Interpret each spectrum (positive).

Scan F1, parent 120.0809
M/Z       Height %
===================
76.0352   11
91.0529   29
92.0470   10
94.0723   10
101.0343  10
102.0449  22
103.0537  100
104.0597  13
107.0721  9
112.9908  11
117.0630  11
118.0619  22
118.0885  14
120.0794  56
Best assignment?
The ion is C8H10N+. Possibly formed in the source. Retention 0.5 min.
Peak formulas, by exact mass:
- 91.0529 C7H7+ (loss of CH3N)
- 103.0537 C8H7+ (loss of NH3)
- 120.0794 C8H10N+ (precursor)

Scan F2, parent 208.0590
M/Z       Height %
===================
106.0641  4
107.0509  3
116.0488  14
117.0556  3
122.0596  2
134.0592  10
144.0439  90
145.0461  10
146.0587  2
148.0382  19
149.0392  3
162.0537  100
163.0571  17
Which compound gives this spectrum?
C10H10NO4+; most likely C10H9NO4 as [M+H]+. No structure assigned. Retention 0.9 min.
Structure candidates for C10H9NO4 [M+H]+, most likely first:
- 0.14 2-(7-hydroxy-2-oxo-1,3-dihydroindol-3-yl)acetic acid, O=C(O)CC1C(=O)Nc2c(O)cccc21
- 0.05 2-(6-hydroxy-2-oxo-1,3-dihydroindol-3-yl)acetic acid, O=C(O)CC1C(=O)Nc2cc(O)ccc21
- 0.03 2-(5-hydroxy-2-oxo-1,3-dihydroindol-3-yl)acetic acid, O=C(O)CC1C(=O)Nc2ccc(O)cc21 (in silico)
- 0.78 not listed
Peak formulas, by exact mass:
- 116.0488 C8H6N+ (loss of C2H4O4)
- 134.0592 C8H8NO+ (loss of C2H2O3)
- 144.0439 C9H6NO+ (loss of CH2O2 + H2O)
- 148.0382 C8H6NO2+ (loss of C2H4O2)
- 162.0537 C9H8NO2+ (loss of CH2O2)

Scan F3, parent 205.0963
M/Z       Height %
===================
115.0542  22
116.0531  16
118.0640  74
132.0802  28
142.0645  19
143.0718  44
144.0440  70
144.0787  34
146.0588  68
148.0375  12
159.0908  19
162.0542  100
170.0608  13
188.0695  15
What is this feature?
The ion is C11H13N2O2+. Retention 0.9 min.
Peak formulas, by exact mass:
- 115.0542 C9H7+ (loss of C2H6N2O2)
- 118.0640 C8H8N+ (loss of C3H5NO2)
- 132.0802 C9H10N+ (loss of C2H3NO2)
- 142.0645 C10H8N+ (loss of CH5NO2)
- 144.0440 C9H6NO+ (loss of C2H7NO)
- 144.0787 C10H10N+ (loss of CH3NO2)
- 146.0588 C9H8NO+ (loss of C2H5NO)
- 148.0375 C8H6NO2+ (loss of C3H7N)
- 159.0908 C10H11N2+ (loss of CH2O2)
- 162.0542 C9H8NO2+ (loss of C2H5N)
- 170.0608 C11H8NO+ (loss of H2O + NH3)
- 188.0695 C11H10NO2+ (loss of NH3)

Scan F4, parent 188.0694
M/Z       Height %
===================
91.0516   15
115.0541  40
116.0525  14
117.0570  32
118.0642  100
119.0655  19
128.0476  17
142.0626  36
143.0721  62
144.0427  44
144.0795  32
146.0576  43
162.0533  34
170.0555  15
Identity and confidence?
The ion is C11H10NO2+. Retention 0.9 min.
Peak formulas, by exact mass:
- 115.0541 C9H7+ (loss of C2H3NO2)
- 118.0642 C8H8N+ (loss of C3H2O2)
- 128.0476 C9H6N+ (loss of C2H4O2)
- 144.0427 C9H6NO+ (loss of C2H4O)
- 144.0795 C10H10N+ (loss of CO2)
- 162.0533 C9H8NO2+ (loss of C2H2)

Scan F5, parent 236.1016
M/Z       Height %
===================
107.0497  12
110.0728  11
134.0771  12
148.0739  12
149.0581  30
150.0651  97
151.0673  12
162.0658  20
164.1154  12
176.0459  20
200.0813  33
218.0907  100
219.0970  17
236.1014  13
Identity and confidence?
C11H14N3O3+; most likely C11H13N3O3 as [M+H]+. No structure assigned. Class: Carboxylic acids and derivatives. Retention 1.3 min.
Structure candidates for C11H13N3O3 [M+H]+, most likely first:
- 0.18 O=C(O)CCCNc1nc2ccc(O)cc2[nH]1 (in silico)
- 0.82 not listed
Peak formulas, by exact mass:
- 107.0497 C7H7O+
- 148.0739 C9H10NO+ (loss of C2H4N2O2)
- 150.0651 C7H8N3O+ (loss of C4H6O2)
- 162.0658 C8H8N3O+ (loss of C3H6O2)
- 176.0459 C8H6N3O2+ (loss of C3H8O)
- 200.0813 C11H10N3O+ (loss of 2 H2O)
- 218.0907 C11H12N3O2+ (loss of H2O)
- 236.1014 C11H14N3O3+ (precursor)

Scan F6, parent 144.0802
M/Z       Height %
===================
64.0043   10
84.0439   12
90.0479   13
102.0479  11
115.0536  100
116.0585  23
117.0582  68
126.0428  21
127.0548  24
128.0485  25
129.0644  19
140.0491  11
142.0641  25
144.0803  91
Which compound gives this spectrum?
The ion is C10H10N+. Retention 1.5 min.
Peak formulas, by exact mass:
- 115.0536 C9H7+ (loss of CH3N)
- 127.0548 C10H7+ (loss of NH3)
- 128.0485 C9H6N+ (loss of CH4)
- 144.0803 C10H10N+ (precursor)

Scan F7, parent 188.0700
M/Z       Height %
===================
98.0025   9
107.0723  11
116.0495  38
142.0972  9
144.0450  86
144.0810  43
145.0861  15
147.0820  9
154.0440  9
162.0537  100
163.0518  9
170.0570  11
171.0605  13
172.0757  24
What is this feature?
The ion is C11H10NO2+. Retention 1.8 min.
Peak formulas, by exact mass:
- 116.0495 C8H6N+ (loss of C3H4O2)
- 144.0450 C9H6NO+ (loss of C2H4O)
- 144.0810 C10H10N+ (loss of CO2)
- 162.0537 C9H8NO2+ (loss of C2H2)

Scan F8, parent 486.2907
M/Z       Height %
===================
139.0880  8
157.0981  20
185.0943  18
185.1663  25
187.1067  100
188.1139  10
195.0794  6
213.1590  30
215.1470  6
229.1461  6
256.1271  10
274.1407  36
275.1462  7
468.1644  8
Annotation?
C22H40N5O7+; most likely C22H39N5O7 as [M+H]+. No structure assigned. Retention 2.4 min.
Structure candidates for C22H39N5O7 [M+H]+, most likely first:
- 0.30 CC(C)CC(NC(=O)C(N)C(C)C)C(=O)NC(CO)C(=O)N1CCCC1C(=O)NC(C)C(=O)O
- 0.05 CCC(C)C(NC(=O)C(N)C(C)C)C(=O)NC(CO)C(=O)N1CCCC1C(=O)NC(C)C(=O)O (in silico)
- 0.65 not listed
Peak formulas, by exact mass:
- 139.0880 C7H11N2O+
- 157.0981 C7H13N2O2+
- 185.1663 C10H21N2O+
- 187.1067 C8H15N2O3+
- 188.1139 C6H14N5O2+
- 195.0794 C14H11O+
- 213.1590 C11H21N2O2+
- 229.1461 C13H17N4+
- 274.1407 C11H20N3O5+

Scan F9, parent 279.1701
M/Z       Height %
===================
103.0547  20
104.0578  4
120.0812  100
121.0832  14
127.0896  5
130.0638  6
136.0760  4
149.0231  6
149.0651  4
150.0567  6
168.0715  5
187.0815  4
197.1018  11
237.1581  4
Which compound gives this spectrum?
C15H23N2O3+; most likely C15H22N2O3 as [M+H]+. No structure assigned. Class: Carboxylic acids and derivatives. Retention 3.4 min.
Peak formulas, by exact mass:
- 103.0547 C8H7+
- 120.0812 C8H10N+
- 130.0638 C9H8N+
- 149.0231 C8H5O3+

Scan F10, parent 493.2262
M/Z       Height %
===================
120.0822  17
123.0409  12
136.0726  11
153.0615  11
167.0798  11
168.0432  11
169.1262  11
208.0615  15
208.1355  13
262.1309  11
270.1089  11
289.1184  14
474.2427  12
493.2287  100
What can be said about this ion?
Formula only (level 4): C25H26F2N8O, [M+H]+. Retention 3.4 min.
Peak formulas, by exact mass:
- 169.1262 C5H15F2N4+
- 208.1355 C7H16F2N5+
- 262.1309 C17H16N3+
- 493.2287 C25H27F2N8O+ (precursor)

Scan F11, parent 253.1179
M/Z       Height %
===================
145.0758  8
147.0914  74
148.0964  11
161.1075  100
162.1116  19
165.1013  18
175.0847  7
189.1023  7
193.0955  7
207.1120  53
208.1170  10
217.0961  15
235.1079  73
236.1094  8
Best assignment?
C12H17N2O4+; most likely C12H16N2O4 as [M+H]+. No structure assigned. Class: Diazines. Retention 3.7 min.
Structure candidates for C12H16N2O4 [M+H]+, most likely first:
- 0.43 3-ethyl-2,5-pyrazinedipropanoic acid, CCc1nc(CCC(=O)O)cnc1CCC(=O)O
- 0.11 Cc1nc(CCC(=O)O)c(C)nc1CCC(=O)O
- 0.03 O=C(O)CCCc1cnc(CCCC(=O)O)cn1 (in silico)
- 0.43 not listed
Peak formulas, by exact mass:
- 145.0758 C9H9N2+
- 147.0914 C9H11N2+
- 161.1075 C10H13N2+ (loss of C2H4O4)
- 165.1013 C9H13N2O+ (loss of C3H4O3)
- 175.0847 C10H11N2O+ (loss of C2H6O3)
- 189.1023 C11H13N2O+ (loss of CH2O2 + H2O)
- 193.0955 C10H13N2O2+ (loss of C2H4O2)
- 207.1120 C11H15N2O2+ (loss of CH2O2)
- 217.0961 C12H13N2O2+ (loss of 2 H2O)
- 235.1079 C12H15N2O3+ (loss of H2O)

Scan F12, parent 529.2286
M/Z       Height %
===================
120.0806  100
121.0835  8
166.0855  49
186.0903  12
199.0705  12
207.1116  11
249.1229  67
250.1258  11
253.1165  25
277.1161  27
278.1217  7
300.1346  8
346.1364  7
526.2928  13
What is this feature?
C26H33N4O8+; most likely C26H32N4O8 as [M+H]+. No structure assigned. Class: Polypeptides. Retention 3.8 min.
Structure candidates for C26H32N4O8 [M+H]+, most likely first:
- 0.22 NC(Cc1ccccc1)C(=O)NC(CCC(=O)O)C(=O)NC(CO)C(=O)NC(Cc1ccccc1)C(=O)O (in silico)
- 0.78 not listed
Peak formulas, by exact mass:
- 120.0806 C8H10N+
- 166.0855 C9H12NO2+
- 186.0903 C12H12NO+
- 199.0705 C8H11N2O4+
- 207.1116 C11H15N2O2+
- 249.1229 C13H17N2O3+

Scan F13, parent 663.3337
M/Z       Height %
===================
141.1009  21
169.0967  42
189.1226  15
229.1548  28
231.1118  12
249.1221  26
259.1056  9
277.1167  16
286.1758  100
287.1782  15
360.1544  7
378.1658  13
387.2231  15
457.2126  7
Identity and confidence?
C31H47N6O10+; most likely C31H46N6O10 as [M+H]+. No structure assigned. Retention 3.8 min.
Structure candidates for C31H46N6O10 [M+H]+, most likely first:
- 0.19 CC(NC(=O)C1CCCN1C(=O)C(NC(=O)C(Cc1ccccc1)NC(=O)C(N)CCC(=O)O)C(C)O)C(=O)NC(C(=O)O)C(C)C (in silico)
- 0.81 not listed
Peak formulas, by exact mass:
- 141.1009 C7H13N2O+
- 169.0967 C8H13N2O2+
- 189.1226 C8H17N2O3+
- 229.1548 C11H21N2O3+
- 231.1118 C13H15N2O2+
- 249.1221 C13H17N2O3+
- 286.1758 C13H24N3O4+

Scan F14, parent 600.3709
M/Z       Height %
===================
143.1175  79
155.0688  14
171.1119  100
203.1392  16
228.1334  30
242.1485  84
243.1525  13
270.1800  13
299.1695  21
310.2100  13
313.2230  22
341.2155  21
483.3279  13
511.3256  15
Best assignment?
C27H50N7O8+; most likely C27H49N7O8 as [M+H]+. No structure assigned. Retention 4.1 min.
Peak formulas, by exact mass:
- 143.1175 C7H15N2O+
- 171.1119 C8H15N2O2+
- 203.1392 C9H19N2O3+
- 228.1334 C10H18N3O3+
- 242.1485 C11H20N3O3+
- 270.1800 C13H24N3O3+
- 313.2230 C15H29N4O3+
- 483.3279 C23H43N6O5+
- 511.3256 C24H43N6O6+ (loss of C3H7NO2)

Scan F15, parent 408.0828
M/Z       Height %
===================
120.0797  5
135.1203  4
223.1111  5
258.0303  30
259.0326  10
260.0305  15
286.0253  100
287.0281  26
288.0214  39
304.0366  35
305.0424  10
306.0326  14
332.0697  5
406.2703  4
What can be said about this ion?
C19H19ClNO7+; most likely C19H18ClNO7 as [M+H]+. No structure assigned. Retention 4.9 min.
Structure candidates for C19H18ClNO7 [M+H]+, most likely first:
- 0.49 CCOC(=O)c1c(COCC(=O)O)nc(C)c(C(=O)O)c1-c1ccccc1Cl
- 0.03 CCOC(=O)c1c(C)nc(CO)c(C(=O)OCC(=O)O)c1-c1ccccc1Cl (in silico)
- 0.48 not listed
Peak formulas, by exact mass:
- 120.0797 C8H10N+
- 223.1111 C16H15O+
- 258.0303 C14H9ClNO2+
- 260.0305 C10H11ClNO5+
- 286.0253 C15H9ClNO3+
- 304.0366 C15H11ClNO4+
- 306.0326 C18H9ClNO2+
- 332.0697 C17H15ClNO4+ (loss of C2H4O3)

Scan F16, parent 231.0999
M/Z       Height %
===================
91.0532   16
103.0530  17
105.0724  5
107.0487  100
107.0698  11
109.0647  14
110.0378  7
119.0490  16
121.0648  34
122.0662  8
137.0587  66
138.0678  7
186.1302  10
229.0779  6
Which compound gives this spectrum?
Formula C14H14O3, ion [M+H]+. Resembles Dihydroresveratrol (c1cc(CCc2cc(O)cc(O)c2)ccc1O) but not peak for peak; possibly an isomer. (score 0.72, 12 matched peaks). Retention 4.9 min.
Peak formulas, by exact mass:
- 91.0532 C7H7+
- 103.0530 C8H7+
- 107.0487 C7H7O+
- 109.0647 C7H9O+
- 119.0490 C8H7O+
- 121.0648 C8H9O+
- 137.0587 C8H9O2+ (loss of C6H6O)

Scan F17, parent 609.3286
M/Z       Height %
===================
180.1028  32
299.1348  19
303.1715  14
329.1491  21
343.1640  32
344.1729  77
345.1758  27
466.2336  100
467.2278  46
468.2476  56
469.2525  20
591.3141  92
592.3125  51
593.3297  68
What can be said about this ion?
C33H45N4O7+; most likely C33H44N4O7 as [M+H]+. No structure assigned. Retention 5.2 min.
Structure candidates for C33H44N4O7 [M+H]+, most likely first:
- 0.07 C=CC1=C(C)C(Cc2[nH]c(Cc3[nH]c(CC4NC(=O)C(C)C4CCO)c(C)c3CCC(=O)O)c(CCC(=O)O)c2C)NC1=O
- 0.04 CCC1=C(C)C(O)(Cc2[nH]c(Cc3[nH]c(CC4NC(=O)C(C)=C4CC)c(C)c3CCC(=O)O)c(CCC(=O)O)c2C)NC1=O
- 0.89 not listed
Peak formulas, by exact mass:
- 180.1028 C10H14NO2+
- 299.1348 C12H19N4O5+
- 591.3141 C33H43N4O6+ (loss of H2O)

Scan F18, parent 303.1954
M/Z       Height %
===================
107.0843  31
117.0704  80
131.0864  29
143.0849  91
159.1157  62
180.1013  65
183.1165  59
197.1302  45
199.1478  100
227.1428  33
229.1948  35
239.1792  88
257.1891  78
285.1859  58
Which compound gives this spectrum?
Level 3: related to the [M+H-H2O]+ ion of a known compound, CC1C(=O)CC2C3CCC(C(=O)O)C12CC3(C)CO, with +C4H6 (+54.0470 Da). Ion formula C19H27O3+. The scaffold is a hypothesis. Retention 5.5 min.
Peak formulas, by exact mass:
- 107.0843 C8H11+
- 117.0704 C9H9+
- 131.0864 C10H11+
- 143.0849 C11H11+
- 159.1157 C12H15+
- 183.1165 C14H15+
- 197.1302 C15H17+
- 199.1478 C15H19+
- 229.1948 C17H25+ (loss of C2H2O3)
- 239.1792 C18H23+ (loss of CH2O2 + H2O)
- 257.1891 C18H25O+ (loss of CH2O2)
- 285.1859 C19H25O2+ (loss of H2O)

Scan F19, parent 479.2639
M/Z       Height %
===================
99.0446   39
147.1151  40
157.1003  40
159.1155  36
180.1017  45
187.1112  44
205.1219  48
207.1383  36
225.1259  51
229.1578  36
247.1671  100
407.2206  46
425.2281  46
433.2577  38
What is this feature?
The ion is C26H39O8+. Retention 5.6 min.
Peak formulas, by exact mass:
- 99.0446 C5H7O2+
- 147.1151 C11H15+
- 157.1003 C12H13+
- 159.1155 C12H15+
- 187.1112 C13H15O+
- 205.1219 C13H17O2+
- 207.1383 C13H19O2+
- 225.1259 C16H17O+
- 229.1578 C16H21O+
- 247.1671 C16H23O2+
- 407.2206 C26H31O4+ (loss of H8O4)
- 425.2281 C26H33O5+ (loss of 3 H2O)
- 433.2577 C25H37O6+ (loss of CH2O2)

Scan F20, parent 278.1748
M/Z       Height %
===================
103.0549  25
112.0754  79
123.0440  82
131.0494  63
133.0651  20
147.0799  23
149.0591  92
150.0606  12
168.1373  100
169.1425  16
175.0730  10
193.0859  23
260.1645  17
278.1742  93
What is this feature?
C16H24NO3+; most likely C16H23NO3 as [M+H]+. No structure assigned. Retention 5.7 min.
Structure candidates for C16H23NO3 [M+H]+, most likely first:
- 0.44 O=C(CCCCc1ccc(O)c(O)c1)N1CCCCC1
- 0.56 not listed
Peak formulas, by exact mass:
- 103.0549 C8H7+
- 112.0754 C6H10NO+
- 123.0440 C7H7O2+
- 131.0494 C9H7O+
- 133.0651 C9H9O+
- 147.0799 C10H11O+
- 149.0591 C9H9O2+
- 168.1373 C10H18NO+
- 175.0730 C11H11O2+
- 193.0859 C11H13O3+ (loss of C5H11N)
- 260.1645 C16H22NO2+ (loss of H2O)
- 278.1742 C16H24NO3+ (precursor)

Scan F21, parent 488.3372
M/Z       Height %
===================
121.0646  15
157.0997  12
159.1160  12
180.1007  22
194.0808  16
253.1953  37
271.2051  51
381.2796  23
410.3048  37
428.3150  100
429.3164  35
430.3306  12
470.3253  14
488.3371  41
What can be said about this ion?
C29H46NO5+; most likely C29H45NO5 as [M+H]+. No structure assigned. Retention 6.0 min.
Peak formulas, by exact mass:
- 121.0646 C8H9O+
- 157.0997 C12H13+
- 159.1160 C12H15+
- 180.1007 C10H14NO2+
- 194.0808 C10H12NO3+
- 253.1953 C19H25+
- 271.2051 C19H27O+
- 381.2796 C26H37O2+
- 410.3048 C27H40NO2+ (loss of C2H6O3)
- 428.3150 C27H42NO3+ (loss of C2H4O2)
- 430.3306 C27H44NO3+ (loss of C2H2O2)
- 470.3253 C29H44NO4+ (loss of H2O)
- 488.3371 C29H46NO5+ (precursor)

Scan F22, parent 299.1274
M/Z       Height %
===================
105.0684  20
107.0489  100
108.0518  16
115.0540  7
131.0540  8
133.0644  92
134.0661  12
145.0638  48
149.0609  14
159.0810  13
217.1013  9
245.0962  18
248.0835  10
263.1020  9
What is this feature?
C18H18O4, [M+H]+: Enterolactone or an isomer (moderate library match). O=C1OCC(Cc2cccc(O)c2)C1Cc1cccc(O)c1. Retention 6.0 min.
Peak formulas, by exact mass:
- 105.0684 C8H9+
- 107.0489 C7H7O+
- 133.0644 C9H9O+
- 145.0638 C10H9O+
- 149.0609 C9H9O2+
- 159.0810 C11H11O+
- 217.1013 C17H13+ (loss of CH6O4)
- 245.0962 C18H13O+ (loss of 3 H2O)

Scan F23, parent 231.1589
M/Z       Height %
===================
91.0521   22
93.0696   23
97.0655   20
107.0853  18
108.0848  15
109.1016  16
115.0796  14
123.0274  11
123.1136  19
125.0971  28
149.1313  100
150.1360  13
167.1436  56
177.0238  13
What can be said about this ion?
C12H23O4+; most likely C12H22O4 as [M+H]+. No structure assigned. Retention 6.3 min.
Structure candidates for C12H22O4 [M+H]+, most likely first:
- 0.20 Dodecanedioic acid, O=C(O)CCCCCCCCCCC(=O)O
- 0.80 not listed
Peak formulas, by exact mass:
- 93.0696 C7H9+
- 97.0655 C6H9O+
- 107.0853 C8H11+
- 109.1016 C8H13+
- 125.0971 C8H13O+
- 149.1313 C11H17+ (loss of CH6O4)
- 167.1436 C11H19O+ (loss of CH2O2 + H2O)

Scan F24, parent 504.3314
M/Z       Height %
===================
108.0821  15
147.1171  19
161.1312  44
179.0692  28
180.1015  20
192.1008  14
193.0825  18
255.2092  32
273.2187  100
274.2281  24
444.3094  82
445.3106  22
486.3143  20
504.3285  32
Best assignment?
C29H46NO6+; most likely C29H45NO6 as [M+H]+. No structure assigned. Retention 6.4 min.
Structure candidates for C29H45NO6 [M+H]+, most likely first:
- 0.11 CC(=O)OC1CC(C(=O)O)CNC12OC1CC3C4CCC5CC(O)CCC5(C)C4CCC3(C)C1C2C (in silico)
- 0.89 not listed
Peak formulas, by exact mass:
- 108.0821 C7H10N+
- 147.1171 C11H15+
- 161.1312 C12H17+
- 179.0692 C10H11O3+
- 180.1015 C10H14NO2+
- 192.1008 C11H14NO2+
- 255.2092 C19H27+
- 273.2187 C19H29O+
- 444.3094 C27H42NO4+ (loss of C2H4O2)
- 504.3285 C29H46NO6+ (precursor)

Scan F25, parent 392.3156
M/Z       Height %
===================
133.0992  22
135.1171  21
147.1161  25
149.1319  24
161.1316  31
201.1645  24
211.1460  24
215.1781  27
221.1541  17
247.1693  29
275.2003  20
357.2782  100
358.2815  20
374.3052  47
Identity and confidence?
C24H42NO3+; most likely C24H41NO3 as [M+H]+. No structure assigned. Class: Steroids and steroid derivatives. Retention 6.5 min.
Structure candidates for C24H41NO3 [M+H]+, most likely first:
- 0.06 CC(CCC(=O)O)C1CCC2C3CCC4CC(N)CCC4(C)C3CC(O)C12C
- 0.05 CC(CCC(=O)O)C1CCC2C3C(O)CC4CC(N)CCC4(C)C3CCC12C
- 0.89 not listed
Peak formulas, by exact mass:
- 133.0992 C10H13+
- 135.1171 C10H15+
- 147.1161 C11H15+
- 149.1319 C11H17+
- 161.1316 C12H17+
- 201.1645 C15H21+
- 211.1460 C16H19+
- 215.1781 C16H23+
- 221.1541 C14H21O2+
- 247.1693 C16H23O2+
- 275.2003 C18H27O2+
- 357.2782 C24H37O2+ (loss of H2O + NH3)
- 374.3052 C24H40NO2+ (loss of H2O)

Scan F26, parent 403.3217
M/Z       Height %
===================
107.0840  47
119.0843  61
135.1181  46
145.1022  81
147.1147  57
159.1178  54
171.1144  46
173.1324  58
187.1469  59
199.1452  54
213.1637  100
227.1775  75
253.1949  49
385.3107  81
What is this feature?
The ion is C26H43O3+. Retention 6.9 min.
Peak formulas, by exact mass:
- 107.0840 C8H11+
- 119.0843 C9H11+
- 135.1181 C10H15+
- 145.1022 C11H13+
- 147.1147 C11H15+
- 159.1178 C12H15+
- 173.1324 C13H17+
- 187.1469 C14H19+
- 213.1637 C16H21+
- 227.1775 C17H23+
- 385.3107 C26H41O2+ (loss of H2O)

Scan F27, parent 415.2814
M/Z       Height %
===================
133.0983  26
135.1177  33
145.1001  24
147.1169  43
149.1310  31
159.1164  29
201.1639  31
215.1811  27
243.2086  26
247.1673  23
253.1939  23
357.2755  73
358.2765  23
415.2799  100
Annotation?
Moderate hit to ChenoDeoxyCholic acid, C1CC(C(C)CCC(=O)O)C2(C)CCC3C(C(O)CC4CC(O)CCC43C)C12; C24H40O4 as [M+Na]+. The formula is firmer than the structure. The spectrum does not separate it from Isodeoxycholic acid (CC(CCC(=O)O)C1CCC2C3C(O)CC4CCCCC4(C)C3CC(O)C12C). Retention 7.8 min.
Peak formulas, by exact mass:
- 135.1177 C10H15+
- 147.1169 C11H15+
- 159.1164 C12H15+
- 201.1639 C15H21+
- 215.1811 C16H23+
- 415.2799 C24H40NaO4+ (precursor)

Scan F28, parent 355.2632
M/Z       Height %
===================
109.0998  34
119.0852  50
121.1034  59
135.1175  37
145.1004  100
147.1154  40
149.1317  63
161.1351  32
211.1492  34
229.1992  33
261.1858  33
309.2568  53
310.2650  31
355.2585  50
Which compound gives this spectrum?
The ion is C24H35O2+. Possibly formed in the source. Retention 7.9 min.
Peak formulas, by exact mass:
- 109.0998 C8H13+
- 119.0852 C9H11+
- 135.1175 C10H15+
- 145.1004 C11H13+
- 147.1154 C11H15+
- 149.1317 C11H17+
- 211.1492 C16H19+
- 261.1858 C17H25O2+ (loss of C7H10)
- 309.2568 C23H33+ (loss of CH2O2)
- 355.2585 C24H35O2+ (precursor)

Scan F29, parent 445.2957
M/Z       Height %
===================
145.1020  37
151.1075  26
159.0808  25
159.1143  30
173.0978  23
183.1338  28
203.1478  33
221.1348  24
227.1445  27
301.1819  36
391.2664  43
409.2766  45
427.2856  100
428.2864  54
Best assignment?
The ion is C27H41O5+. Retention 8.0 min.
Structure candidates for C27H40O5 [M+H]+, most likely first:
- 0.14 Nummularogenin, CC1CCC2(OC1)OC1CC3C4CCC5CC(O)C(=O)CC5(C)C4CC(=O)C3(C)C1C2C
- 0.10 Kammogenin, CC1CCC2(OC1)OC1CC3C4CC=C5CC(O)C(O)CC5(C)C4CC(=O)C3(C)C1C2C
- 0.04 CC1CCC2(OC1)OC1CC3C4CCC5CC(O)(O)CCC5(C)C4=CC(=O)C3(C)C1C2C
- 0.72 not listed
Peak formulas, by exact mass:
- 145.1020 C11H13+
- 159.0808 C11H11O+
- 173.0978 C12H13O+
- 227.1445 C16H19O+
- 301.1819 C19H25O3+
- 391.2664 C27H35O2+ (loss of 3 H2O)
- 409.2766 C27H37O3+ (loss of 2 H2O)
- 427.2856 C27H39O4+ (loss of H2O)

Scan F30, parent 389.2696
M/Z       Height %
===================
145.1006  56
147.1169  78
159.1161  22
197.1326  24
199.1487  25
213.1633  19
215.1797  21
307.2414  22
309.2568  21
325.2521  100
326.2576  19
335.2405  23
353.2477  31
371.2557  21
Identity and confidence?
The ion is C24H37O4+. Class: Steroids and steroid derivatives. Retention 8.0 min.
Peak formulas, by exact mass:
- 145.1006 C11H13+
- 147.1169 C11H15+
- 159.1161 C12H15+
- 197.1326 C15H17+
- 199.1487 C15H19+
- 213.1633 C16H21+
- 215.1797 C16H23+
- 307.2414 C23H31+ (loss of CH6O4)
- 309.2568 C23H33+ (loss of CH4O4)
- 325.2521 C23H33O+ (loss of CH2O2 + H2O)
- 353.2477 C24H33O2+ (loss of 2 H2O)
- 371.2557 C24H35O3+ (loss of H2O)

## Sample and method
Organism: Homo sapiens
Mass spectrometer: maXis
Study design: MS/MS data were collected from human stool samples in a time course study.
Material: stool
Method: maXis instrument, MS/MS
Title: Human Stool Study from Human Stool
